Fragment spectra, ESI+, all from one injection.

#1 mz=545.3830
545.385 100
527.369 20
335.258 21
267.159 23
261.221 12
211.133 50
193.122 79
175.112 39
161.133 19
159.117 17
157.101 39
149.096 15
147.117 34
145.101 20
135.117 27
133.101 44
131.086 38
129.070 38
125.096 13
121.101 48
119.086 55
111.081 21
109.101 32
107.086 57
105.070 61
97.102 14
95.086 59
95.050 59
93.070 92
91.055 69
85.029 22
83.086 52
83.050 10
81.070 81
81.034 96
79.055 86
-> Ion formula C33H53O6+; adduct and structure open. (p = 0.94). RT 401 s.
Fragment ions: 545.385 C33H53O6+ precursor | 335.258 C21H35O3+ | 267.159 C15H23O4+ | 261.221 C18H29O+ | 211.133 C12H19O3+ | 193.122 C12H17O2+ | 175.112 C12H15O+ | 161.133 C12H17+ | 159.117 C12H15+ | 157.101 C12H13+ | 149.096 C10H13O+ | 147.117 C11H15+ | 145.101 C11H13+ | 135.117 C10H15+ | 133.101 C10H13+ | 131.086 C10H11+ | 129.070 C10H9+ | 125.096 C8H13O+ | 121.101 C9H13+ | 119.086 C9H11+ | 111.081 C7H11O+ | 109.101 C8H13+ | 107.086 C8H11+ | 105.070 C8H9+ | 97.102 C7H13+ | 95.086 C7H11+ | 95.050 C6H7O+ | 93.070 C7H9+ | 91.055 C7H7+ | 85.029 C4H5O2+ | 83.086 C6H11+ | 83.050 C5H7O+ | 81.070 C6H9+ | 81.034 C5H5O+ | 79.055 C6H7+

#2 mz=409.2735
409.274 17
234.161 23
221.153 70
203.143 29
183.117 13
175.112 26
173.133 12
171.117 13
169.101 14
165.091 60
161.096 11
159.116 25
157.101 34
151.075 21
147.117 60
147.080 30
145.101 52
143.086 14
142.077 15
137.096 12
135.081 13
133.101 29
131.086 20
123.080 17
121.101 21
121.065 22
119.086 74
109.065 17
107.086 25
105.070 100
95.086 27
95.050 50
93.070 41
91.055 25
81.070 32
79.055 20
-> Ion formula C27H37O3+; adduct and structure open. Likely class: Prenol lipids. (p = 0.99). RT 430 s.
Fragment ions: 409.274 C27H37O3+ precursor | 234.161 C15H22O2+• | 221.153 C14H21O2+ | 203.143 C14H19O+ | 183.117 C14H15+ | 175.112 C12H15O+ | 173.133 C13H17+ | 171.117 C13H15+ | 169.101 C13H13+ | 165.091 C10H13O2+ | 161.096 C11H13O+ | 159.116 C12H15+ | 157.101 C12H13+ | 151.075 C9H11O2+ | 147.117 C11H15+ | 147.080 C10H11O+ | 145.101 C11H13+ | 143.086 C11H11+ | 142.077 C11H10+• | 137.096 C9H13O+ | 135.081 C9H11O+ | 133.101 C10H13+ | 131.086 C10H11+ | 123.080 C8H11O+ | 121.101 C9H13+ | 121.065 C8H9O+ | 119.086 C9H11+ | 109.065 C7H9O+ | 107.086 C8H11+ | 105.070 C8H9+ | 95.086 C7H11+ | 95.050 C6H7O+ | 93.070 C7H9+ | 91.055 C7H7+ | 81.070 C6H9+ | 79.055 C6H7+

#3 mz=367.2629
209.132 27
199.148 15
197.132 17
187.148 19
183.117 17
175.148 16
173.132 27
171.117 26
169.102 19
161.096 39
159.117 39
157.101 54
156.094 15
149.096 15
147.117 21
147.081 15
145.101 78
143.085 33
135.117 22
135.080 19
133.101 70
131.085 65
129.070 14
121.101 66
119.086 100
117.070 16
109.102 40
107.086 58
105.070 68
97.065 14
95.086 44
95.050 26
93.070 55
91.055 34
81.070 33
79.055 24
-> Ion formula C25H35O2+; adduct and structure open. (p = 0.99). RT 440 s.
Candidates, with the chance of each: CC(C=O)=CC=CC=C(C)C=CC=C(C)C=CC1C(C)=CC(O)CC1(C)C as [M+H]+ 0.19 | CC(C=O)=CC=CC=C(C)C=CC=C(C)C=CC1(O)C(C)(C)CCCC1(C)O as [M+H-H2O]+ 0.08 | other 0.73
Fragment ions: 209.132 C16H17+ | 199.148 C15H19+ | 197.132 C15H17+ | 187.148 C14H19+ | 183.117 C14H15+ | 175.148 C13H19+ | 173.132 C13H17+ | 171.117 C13H15+ | 169.102 C13H13+ | 161.096 C11H13O+ | 159.117 C12H15+ | 157.101 C12H13+ | 156.094 C12H12+• | 149.096 C10H13O+ | 147.117 C11H15+ | 147.081 C10H11O+ | 145.101 C11H13+ | 143.085 C11H11+ | 135.117 C10H15+ | 135.080 C9H11O+ | 133.101 C10H13+ | 131.085 C10H11+ | 129.070 C10H9+ | 121.101 C9H13+ | 119.086 C9H11+ | 117.070 C9H9+ | 109.102 C8H13+ | 107.086 C8H11+ | 105.070 C8H9+ | 97.065 C6H9O+ | 95.086 C7H11+ | 95.050 C6H7O+ | 93.070 C7H9+ | 91.055 C7H7+ | 81.070 C6H9+ | 79.055 C6H7+

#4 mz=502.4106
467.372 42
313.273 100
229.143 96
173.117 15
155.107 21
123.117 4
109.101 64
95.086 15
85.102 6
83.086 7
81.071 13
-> Best ion formula, uncertain: C28H56NO6+. RT 620 s.
Fragment ions: 467.372 C28H51O5+ (H2O + NH3 lost) | 313.273 C19H37O3+ | 229.143 C12H21O4+ | 173.117 C9H17O3+ | 155.107 C9H15O2+ | 123.117 C9H15+ | 109.101 C8H13+ | 95.086 C7H11+ | 85.102 C6H13+ | 83.086 C6H11+ | 81.071 C6H9+

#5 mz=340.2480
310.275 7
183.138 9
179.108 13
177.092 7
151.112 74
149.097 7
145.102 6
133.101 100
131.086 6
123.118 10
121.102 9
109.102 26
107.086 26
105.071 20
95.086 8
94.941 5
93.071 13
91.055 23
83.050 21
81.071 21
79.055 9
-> Likely formula C19H30O4 ([M+NH4]+, ion C19H34NO4+). (p = 0.97). RT 436 s.
Fragment ions: 183.138 C11H19O2+ | 179.108 C11H15O2+ | 177.092 C11H13O2+ | 151.112 C10H15O+ | 149.097 C10H13O+ | 145.102 C11H13+ | 133.101 C10H13+ | 131.086 C10H11+ | 123.118 C9H15+ | 121.102 C9H13+ | 109.102 C8H13+ | 107.086 C8H11+ | 105.071 C8H9+ | 95.086 C7H11+ | 93.071 C7H9+ | 91.055 C7H7+ | 83.050 C5H7O+ | 81.071 C6H9+ | 79.055 C6H7+

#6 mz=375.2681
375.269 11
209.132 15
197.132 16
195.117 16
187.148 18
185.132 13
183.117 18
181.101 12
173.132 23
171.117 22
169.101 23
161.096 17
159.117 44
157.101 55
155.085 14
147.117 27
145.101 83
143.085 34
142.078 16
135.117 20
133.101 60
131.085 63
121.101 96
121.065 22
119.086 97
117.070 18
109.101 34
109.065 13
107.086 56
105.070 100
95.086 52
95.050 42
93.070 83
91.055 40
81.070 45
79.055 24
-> Best ion formula, uncertain: C27H35O+. (p = 0.74). RT 462 s.
Fragment ions: 375.269 C27H35O+ precursor | 209.132 C16H17+ | 197.132 C15H17+ | 195.117 C15H15+ | 187.148 C14H19+ | 185.132 C14H17+ | 183.117 C14H15+ | 181.101 C14H13+ | 173.132 C13H17+ | 171.117 C13H15+ | 169.101 C13H13+ | 161.096 C11H13O+ | 159.117 C12H15+ | 157.101 C12H13+ | 155.085 C12H11+ | 147.117 C11H15+ | 145.101 C11H13+ | 143.085 C11H11+ | 142.078 C11H10+• | 135.117 C10H15+ | 133.101 C10H13+ | 131.085 C10H11+ | 121.101 C9H13+ | 121.065 C8H9O+ | 119.086 C9H11+ | 117.070 C9H9+ | 109.101 C8H13+ | 109.065 C7H9O+ | 107.086 C8H11+ | 105.070 C8H9+ | 95.086 C7H11+ | 95.050 C6H7O+ | 93.070 C7H9+ | 91.055 C7H7+ | 81.070 C6H9+ | 79.055 C6H7+

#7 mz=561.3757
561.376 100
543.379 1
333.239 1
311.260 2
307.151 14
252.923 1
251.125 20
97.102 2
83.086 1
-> Likely formula C31H54O7 ([M+Na]+, ion C31H54NaO7+). (p = 0.95). RT 554 s.
Fragment ions: 561.376 C31H54NaO7+ precursor | 307.151 C15H24NaO5+ | 251.125 C12H20NaO4+ | 97.102 C7H13+ | 83.086 C6H11+

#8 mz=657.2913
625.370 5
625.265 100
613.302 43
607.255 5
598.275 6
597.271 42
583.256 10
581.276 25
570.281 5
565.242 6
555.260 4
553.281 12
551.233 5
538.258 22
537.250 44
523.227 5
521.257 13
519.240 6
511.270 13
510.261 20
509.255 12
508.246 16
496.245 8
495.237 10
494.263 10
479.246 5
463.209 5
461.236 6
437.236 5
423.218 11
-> Likely formula C36H40N4O8 ([M+H]+, ion C36H41N4O8+). (p = 0.93). RT 576 s.
Fragment ions: 625.265 C35H37N4O7+ (CH4O lost) | 613.302 C35H41N4O6+ (CO2 lost) | 607.255 C35H35N4O6+ (CH6O2 lost) | 597.271 C34H37N4O6+ (C2H4O2 lost) | 583.256 C33H35N4O6+ (C3H6O2 lost) | 581.276 C34H37N4O5+ (C2H4O3 lost) | 555.260 C32H35N4O5+ | 521.257 C34H35NO4+• | 519.240 C32H31N4O3+ | 510.261 C28H36N3O6+ | 508.246 C28H34N3O6+ | 496.245 C27H34N3O6+ | 479.246 C30H31N4O2+ | 463.209 C23H31N2O8+

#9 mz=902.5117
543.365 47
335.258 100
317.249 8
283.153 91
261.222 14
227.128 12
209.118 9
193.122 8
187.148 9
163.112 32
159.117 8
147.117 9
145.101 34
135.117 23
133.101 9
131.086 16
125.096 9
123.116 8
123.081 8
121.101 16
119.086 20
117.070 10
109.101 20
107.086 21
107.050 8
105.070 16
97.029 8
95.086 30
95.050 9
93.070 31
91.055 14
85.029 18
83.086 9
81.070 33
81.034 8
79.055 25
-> Likely formula C45H72O17 ([M+NH4]+, ion C45H76NO17+). (p = 0.92). RT 371 s.
Fragment ions: 335.258 C21H35O3+ | 317.249 C21H33O2+ | 283.153 C15H23O5+ | 261.222 C18H29O+ | 227.128 C12H19O4+ | 209.118 C12H17O3+ | 193.122 C12H17O2+ | 187.148 C14H19+ | 163.112 C11H15O+ | 159.117 C12H15+ | 147.117 C11H15+ | 145.101 C11H13+ | 135.117 C10H15+ | 133.101 C10H13+ | 131.086 C10H11+ | 125.096 C8H13O+ | 123.116 C9H15+ | 123.081 C8H11O+ | 121.101 C9H13+ | 119.086 C9H11+ | 117.070 C9H9+ | 109.101 C8H13+ | 107.086 C8H11+ | 107.050 C7H7O+ | 105.070 C8H9+ | 97.029 C5H5O2+ | 95.086 C7H11+ | 95.050 C6H7O+ | 93.070 C7H9+ | 91.055 C7H7+ | 85.029 C4H5O2+ | 83.086 C6H11+ | 81.070 C6H9+ | 81.034 C5H5O+ | 79.055 C6H7+

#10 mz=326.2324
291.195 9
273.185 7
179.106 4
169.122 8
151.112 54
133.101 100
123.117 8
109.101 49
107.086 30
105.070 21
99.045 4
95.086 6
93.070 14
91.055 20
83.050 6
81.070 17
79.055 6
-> Ion formula C18H32NO4+; adduct and structure open. (p = 1.00). RT 354 s.
Fragment ions: 291.195 C18H27O3+ (H2O + NH3 lost) | 273.185 C18H25O2+ (2 H2O + NH3 lost) | 179.106 C11H15O2+ | 169.122 C10H17O2+ | 151.112 C10H15O+ | 133.101 C10H13+ | 123.117 C9H15+ | 109.101 C8H13+ | 107.086 C8H11+ | 105.070 C8H9+ | 99.045 C5H7O2+ | 95.086 C7H11+ | 93.070 C7H9+ | 91.055 C7H7+ | 83.050 C5H7O+ | 81.070 C6H9+ | 79.055 C6H7+

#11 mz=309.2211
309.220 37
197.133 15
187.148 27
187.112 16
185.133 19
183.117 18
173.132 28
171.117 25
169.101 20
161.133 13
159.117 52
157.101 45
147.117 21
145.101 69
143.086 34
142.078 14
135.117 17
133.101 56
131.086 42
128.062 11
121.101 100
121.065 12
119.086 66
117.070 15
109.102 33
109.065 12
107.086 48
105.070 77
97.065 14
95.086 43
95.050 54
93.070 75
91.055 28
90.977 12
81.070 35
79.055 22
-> Ion formula C22H29O+; adduct and structure open. (p = 0.97). RT 369 s.
Fragment ions: 309.220 C22H29O+ precursor | 197.133 C15H17+ | 187.148 C14H19+ | 187.112 C13H15O+ | 185.133 C14H17+ | 183.117 C14H15+ | 173.132 C13H17+ | 171.117 C13H15+ | 169.101 C13H13+ | 161.133 C12H17+ | 159.117 C12H15+ | 157.101 C12H13+ | 147.117 C11H15+ | 145.101 C11H13+ | 143.086 C11H11+ | 142.078 C11H10+• | 135.117 C10H15+ | 133.101 C10H13+ | 131.086 C10H11+ | 128.062 C10H8+• | 121.101 C9H13+ | 121.065 C8H9O+ | 119.086 C9H11+ | 117.070 C9H9+ | 109.102 C8H13+ | 109.065 C7H9O+ | 107.086 C8H11+ | 105.070 C8H9+ | 97.065 C6H9O+ | 95.086 C7H11+ | 95.050 C6H7O+ | 93.070 C7H9+ | 91.055 C7H7+ | 81.070 C6H9+ | 79.055 C6H7+

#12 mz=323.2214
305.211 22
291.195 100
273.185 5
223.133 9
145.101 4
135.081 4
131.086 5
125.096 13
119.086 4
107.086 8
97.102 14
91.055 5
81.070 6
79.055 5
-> Ion formula C19H31O4+; adduct and structure open. (p = 1.00). RT 403 s.
Fragment ions: 305.211 C19H29O3+ (H2O lost) | 291.195 C18H27O3+ (CH4O lost) | 273.185 C18H25O2+ (CH6O2 lost) | 223.133 C13H19O3+ | 145.101 C11H13+ | 135.081 C9H11O+ | 131.086 C10H11+ | 125.096 C8H13O+ | 119.086 C9H11+ | 107.086 C8H11+ | 97.102 C7H13+ | 91.055 C7H7+ | 81.070 C6H9+ | 79.055 C6H7+

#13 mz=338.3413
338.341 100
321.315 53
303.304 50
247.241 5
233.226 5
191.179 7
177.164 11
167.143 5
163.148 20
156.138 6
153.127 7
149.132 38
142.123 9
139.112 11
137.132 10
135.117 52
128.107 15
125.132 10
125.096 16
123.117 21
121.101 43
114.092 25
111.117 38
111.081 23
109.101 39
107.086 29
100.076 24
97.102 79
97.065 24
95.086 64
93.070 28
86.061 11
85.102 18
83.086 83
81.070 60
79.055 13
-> Ion formula C22H44NO+; adduct and structure open. (p = 1.00). RT 635 s.
Fragment ions: 338.341 C22H44NO+ precursor | 321.315 C22H41O+ (NH3 lost) | 303.304 C22H39+ (H2O + NH3 lost) | 177.164 C13H21+ | 167.143 C11H19O+ | 163.148 C12H19+ | 156.138 C9H18NO+ | 153.127 C10H17O+ | 149.132 C11H17+ | 142.123 C8H16NO+ | 139.112 C9H15O+ | 137.132 C10H17+ | 135.117 C10H15+ | 128.107 C7H14NO+ | 125.132 C9H17+ | 125.096 C8H13O+ | 123.117 C9H15+ | 121.101 C9H13+ | 114.092 C6H12NO+ | 111.117 C8H15+ | 111.081 C7H11O+ | 109.101 C8H13+ | 107.086 C8H11+ | 100.076 C5H10NO+ | 97.102 C7H13+ | 97.065 C6H9O+ | 95.086 C7H11+ | 93.070 C7H9+ | 86.061 C4H8NO+ | 85.102 C6H13+ | 83.086 C6H11+ | 81.070 C6H9+ | 79.055 C6H7+

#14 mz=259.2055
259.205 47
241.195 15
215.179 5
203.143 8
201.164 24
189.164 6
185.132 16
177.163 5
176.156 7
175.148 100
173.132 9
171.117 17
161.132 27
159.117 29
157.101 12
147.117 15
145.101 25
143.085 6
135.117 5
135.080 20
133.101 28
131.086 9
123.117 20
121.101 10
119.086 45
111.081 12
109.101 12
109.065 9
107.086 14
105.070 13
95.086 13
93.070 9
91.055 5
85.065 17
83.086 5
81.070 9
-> Ion formula C18H27O+; adduct and structure open. (p = 1.00). RT 487 s.
Fragment ions: 259.205 C18H27O+ precursor | 241.195 C18H25+ (H2O lost) | 215.179 C16H23+ (C2H4O lost) | 203.143 C14H19O+ (C4H8 lost) | 201.164 C15H21+ (C3H6O lost) | 189.164 C14H21+ (C4H6O lost) | 185.132 C14H17+ (C4H10O lost) | 177.163 C13H21+ (C5H6O lost) | 175.148 C13H19+ (C5H8O lost) | 173.132 C13H17+ (C5H10O lost) | 171.117 C13H15+ (C5H12O lost) | 161.132 C12H17+ (C6H10O lost) | 159.117 C12H15+ | 157.101 C12H13+ | 147.117 C11H15+ | 145.101 C11H13+ | 143.085 C11H11+ | 135.117 C10H15+ | 135.080 C9H11O+ | 133.101 C10H13+ | 131.086 C10H11+ | 123.117 C9H15+ | 121.101 C9H13+ | 119.086 C9H11+ | 111.081 C7H11O+ | 109.101 C8H13+ | 109.065 C7H9O+ | 107.086 C8H11+ | 105.070 C8H9+ | 95.086 C7H11+ | 93.070 C7H9+ | 91.055 C7H7+ | 85.065 C5H9O+ | 83.086 C6H11+ | 81.070 C6H9+

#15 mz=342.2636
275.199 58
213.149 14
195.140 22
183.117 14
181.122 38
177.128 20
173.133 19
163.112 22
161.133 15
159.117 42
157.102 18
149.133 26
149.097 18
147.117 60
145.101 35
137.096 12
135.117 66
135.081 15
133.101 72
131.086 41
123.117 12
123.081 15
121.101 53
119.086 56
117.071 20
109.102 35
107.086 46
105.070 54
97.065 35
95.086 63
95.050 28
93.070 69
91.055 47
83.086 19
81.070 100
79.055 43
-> Likely formula C19H32O4 ([M+NH4]+, ion C19H36NO4+). (p = 0.98). RT 370 s.
Fragment ions: 213.149 C12H21O3+ | 183.117 C14H15+ | 181.122 C11H17O2+ | 177.128 C12H17O+ | 173.133 C13H17+ | 163.112 C11H15O+ | 161.133 C12H17+ | 159.117 C12H15+ | 157.102 C12H13+ | 149.133 C11H17+ | 149.097 C10H13O+ | 147.117 C11H15+ | 145.101 C11H13+ | 137.096 C9H13O+ | 135.117 C10H15+ | 135.081 C9H11O+ | 133.101 C10H13+ | 131.086 C10H11+ | 123.117 C9H15+ | 123.081 C8H11O+ | 121.101 C9H13+ | 119.086 C9H11+ | 117.071 C9H9+ | 109.102 C8H13+ | 107.086 C8H11+ | 105.070 C8H9+ | 97.065 C6H9O+ | 95.086 C7H11+ | 95.050 C6H7O+ | 93.070 C7H9+ | 91.055 C7H7+ | 83.086 C6H11+ | 81.070 C6H9+ | 79.055 C6H7+

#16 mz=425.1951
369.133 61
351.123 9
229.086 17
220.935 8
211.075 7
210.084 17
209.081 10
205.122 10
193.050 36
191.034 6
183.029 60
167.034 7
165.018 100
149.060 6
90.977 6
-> Likely formula C25H28O6 ([M+H]+, ion C25H29O6+). (p = 0.80). RT 384 s.
Fragment ions: 369.133 C21H21O6+ (C4H8 lost) | 351.123 C21H19O5+ (C4H10O lost) | 229.086 C14H13O3+ | 211.075 C14H11O2+ | 209.081 C11H13O4+ | 205.122 C13H17O2+ | 193.050 C10H9O4+ | 191.034 C10H7O4+ | 183.029 C8H7O5+ | 167.034 C8H7O4+ | 165.018 C8H5O4+ | 149.060 C9H9O2+

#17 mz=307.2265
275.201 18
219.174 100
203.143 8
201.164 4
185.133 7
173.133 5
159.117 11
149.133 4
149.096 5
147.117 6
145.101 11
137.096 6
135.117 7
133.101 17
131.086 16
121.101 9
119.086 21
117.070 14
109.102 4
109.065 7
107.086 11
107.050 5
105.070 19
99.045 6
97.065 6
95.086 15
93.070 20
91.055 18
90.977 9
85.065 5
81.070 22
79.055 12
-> Ion formula C19H31O3+; adduct and structure open. (p = 1.00). RT 445 s.
Fragment ions: 275.201 C18H27O2+ (CH4O lost) | 219.174 C15H23O+ (C4H8O2 lost) | 203.143 C14H19O+ | 201.164 C15H21+ | 173.133 C13H17+ | 159.117 C12H15+ | 149.133 C11H17+ | 149.096 C10H13O+ | 147.117 C11H15+ | 145.101 C11H13+ | 137.096 C9H13O+ | 135.117 C10H15+ | 133.101 C10H13+ | 131.086 C10H11+ | 121.101 C9H13+ | 119.086 C9H11+ | 117.070 C9H9+ | 109.102 C8H13+ | 109.065 C7H9O+ | 107.086 C8H11+ | 107.050 C7H7O+ | 105.070 C8H9+ | 99.045 C5H7O2+ | 97.065 C6H9O+ | 95.086 C7H11+ | 93.070 C7H9+ | 91.055 C7H7+ | 85.065 C5H9O+ | 81.070 C6H9+ | 79.055 C6H7+

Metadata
Sample origin: Stachytarpheta cayennensis
MS platform: Q Exactive
Preparation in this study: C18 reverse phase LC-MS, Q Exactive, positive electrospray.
Latitude and longitude as deposited: 21.63 N, 158.05 W
Material: plant
Method: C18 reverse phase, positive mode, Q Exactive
Extract: methanol-water (4:1)
Study: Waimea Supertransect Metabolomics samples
